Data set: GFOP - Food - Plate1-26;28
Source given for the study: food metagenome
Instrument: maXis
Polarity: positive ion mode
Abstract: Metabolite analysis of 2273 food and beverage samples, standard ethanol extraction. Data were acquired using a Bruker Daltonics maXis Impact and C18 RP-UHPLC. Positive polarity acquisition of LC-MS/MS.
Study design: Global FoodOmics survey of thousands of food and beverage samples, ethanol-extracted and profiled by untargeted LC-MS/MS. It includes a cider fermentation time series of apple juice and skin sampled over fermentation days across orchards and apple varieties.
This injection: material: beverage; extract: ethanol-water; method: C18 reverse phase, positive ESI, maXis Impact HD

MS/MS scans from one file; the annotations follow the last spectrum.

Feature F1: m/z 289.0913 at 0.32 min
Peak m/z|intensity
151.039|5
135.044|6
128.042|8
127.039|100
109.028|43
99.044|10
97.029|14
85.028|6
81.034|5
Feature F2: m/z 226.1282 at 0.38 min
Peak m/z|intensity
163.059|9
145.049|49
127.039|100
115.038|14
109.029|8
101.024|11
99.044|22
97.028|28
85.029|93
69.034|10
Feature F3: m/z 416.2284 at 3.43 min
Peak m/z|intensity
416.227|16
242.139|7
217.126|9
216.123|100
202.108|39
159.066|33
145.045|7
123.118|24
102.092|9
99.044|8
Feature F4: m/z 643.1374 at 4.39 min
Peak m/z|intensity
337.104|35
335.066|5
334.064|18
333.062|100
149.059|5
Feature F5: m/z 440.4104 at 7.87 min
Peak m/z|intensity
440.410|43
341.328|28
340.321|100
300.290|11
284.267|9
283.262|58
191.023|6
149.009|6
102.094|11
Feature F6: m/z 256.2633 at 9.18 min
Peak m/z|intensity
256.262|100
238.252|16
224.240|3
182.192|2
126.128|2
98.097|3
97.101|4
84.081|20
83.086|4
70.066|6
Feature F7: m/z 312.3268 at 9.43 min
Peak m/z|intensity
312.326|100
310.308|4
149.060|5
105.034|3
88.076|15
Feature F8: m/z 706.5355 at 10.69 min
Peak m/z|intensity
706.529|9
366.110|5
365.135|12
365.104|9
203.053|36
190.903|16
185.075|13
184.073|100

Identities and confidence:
F1 (289.0913): Ion formula C12H17O8+; adduct and structure open.
Annotated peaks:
  151.039 = C8H7O3+
  135.044 = C8H7O2+
  127.039 = C6H7O3+
  109.028 = C6H5O2+
  99.044 = C5H7O2+
  97.029 = C5H5O2+
  85.028 = C4H5O2+
  81.034 = C5H5O+
F2 (226.1282): Likely formula C8H16O6 ([M+NH4]+, ion C8H20NO6+). Class: Organooxygen compounds.
Possible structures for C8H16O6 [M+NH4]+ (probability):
  Eleutheroside C, CCOC1OC(CO)C(O)C(O)C1O, p=0.45
  Ethyl beta-d-galactofuranoside, CCOC1OC(C(O)CO)C(O)C1O, p=0.13
  something else, p=0.42
Annotated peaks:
  163.059 = C6H11O5+ (C2H9NO lost)
  145.049 = C6H9O4+ (C2H11NO2 lost)
  127.039 = C6H7O3+ (C2H13NO3 lost)
  115.038 = C5H7O3+
  109.029 = C6H5O2+
  101.024 = C4H5O3+
  99.044 = C5H7O2+
  97.028 = C5H5O2+
  85.029 = C4H5O2+
  69.034 = C4H5O+
F3 (416.2284): Likely formula C20H33NO8 ([M+H]+, ion C20H34NO8+).
Possible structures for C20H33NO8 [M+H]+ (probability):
  COC(=O)CCC(=O)OCCN1C(C)(C)CC(OC(=O)CCC(=O)O)CC1(C)C (in silico), p=0.17
  something else, p=0.83
Annotated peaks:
  416.227 = C20H34NO8+ precursor
  242.139 = C12H20NO4+
  216.123 = C10H18NO4+
  202.108 = C9H16NO4+
  159.066 = C7H11O4+
  123.118 = C9H15+
  102.092 = C5H12NO+
  99.044 = C5H7O2+
F4 (643.1374): Ion formula C24H28N8NaO8S2+; adduct and structure open.
Annotated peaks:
  149.059 = C9H9O2+
F5 (440.4104): Likely formula C27H53NO3 ([M+H]+, ion C27H54NO3+).
Possible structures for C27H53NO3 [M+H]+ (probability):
  CCCCCCCCCCCCCCCC(=O)OCCN1C(C)(C)CC(O)CC1(C)C (in silico), p=0.20
  something else, p=0.80
Annotated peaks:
  440.410 = C27H54NO3+ precursor
  340.321 = C21H42NO2+
  300.290 = C18H38NO2+
  283.262 = C18H35O2+
F6 (256.2633): Likely formula C16H33NO ([M+H]+, ion C16H34NO+).
Annotated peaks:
  256.262 = C16H34NO+ precursor
  238.252 = C16H32N+ (H2O lost)
  126.128 = C8H16N+
  98.097 = C6H12N+
  97.101 = C7H13+
  84.081 = C5H10N+
  83.086 = C6H11+
  70.066 = C4H8N+
F7 (312.3268): Likely formula C20H41NO ([M+H]+, ion C20H42NO+).
Possible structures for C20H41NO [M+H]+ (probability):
  N-hexadecylbutanamide, CCCCCCCCCCCCCCCCNC(=O)CCC, p=0.06
  4-hexadecylmorpholine, CCCCCCCCCCCCCCCCN1CCOCC1, p=0.04
  N-hexadecyl-2-methylpropanamide, CCCCCCCCCCCCCCCCNC(=O)C(C)C, p=0.04
  something else, p=0.86
Annotated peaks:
  312.326 = C20H42NO+ precursor
  88.076 = C4H10NO+
F8 (706.5355): Level 3: PC 30:0 | C38H76NO8P | [M+H]+. Sum composition; the individual chains are not resolved.
Annotated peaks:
  365.135 = C15H26O8P+
  184.073 = C5H15NO4P+
